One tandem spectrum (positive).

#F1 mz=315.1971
s, above 30% of base peak: m/z 269.1897 [C19H25O+ (CH2O2 lost)],315.1958 [precursor],297.2207,109.1011 [C8H13+],298.2737,147.0807 [C10H11O+ (C10H16O2 lost)],95.0856 [C7H11+],119.0854 [C9H11+ (C11H16O3 lost)],251.1799 [C19H23+ (CH2O2 + H2O lost)],147.1169 [C11H15+ (C9H12O3 lost)],171.1170 [C13H15+ (C7H12O3 lost)],187.1118 [C13H15O+ (C7H12O2 lost)],81.0700 [C6H9+],193.1222 [C12H17O2+ (C8H10O lost)],145.1008 [C11H13+ (C9H14O3 lost)],107.0855 [C8H11+],121.1012
m, 5-30%: m/z 280.2619,297.1842 [C20H25O2+ (H2O lost)],270.1928,211.1484 [C16H19+ (C4H8O3 lost)],133.1012 [C10H13+ (C10H14O3 lost)],241.1958 [C18H25+ (C2H2O3 lost)],69.0702 [C5H9+],93.0699 [C7H9+],83.0856 [C6H11+],159.1169 [C12H15+ (C8H12O3 lost)],105.0699 [C8H9+],185.1329 [C14H17+ (C6H10O3 lost)],231.1378 [C15H19O2+ (C5H8O lost)],157.1009 [C12H13+ (C8H14O3 lost)],298.2241,131.0852 [C10H11+ (C10H16O3 lost)],213.1271 [C15H17O+ (C5H10O2 lost)],169.1009 [C13H13+ (C7H14O3 lost)],173.0960 [C12H13O+ (C8H14O2 lost)]
Identity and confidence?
Ion formula C20H27O3+; adduct and structure open. Confidence 0.99. RT 208 s.

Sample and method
Organism: Mus musculus
MS platform: Q Exactive
Preparation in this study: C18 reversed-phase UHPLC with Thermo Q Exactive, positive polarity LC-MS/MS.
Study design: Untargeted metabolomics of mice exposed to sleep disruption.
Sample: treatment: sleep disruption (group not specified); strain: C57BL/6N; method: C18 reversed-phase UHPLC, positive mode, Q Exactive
Dataset: ONR MouseStudy
MassIVE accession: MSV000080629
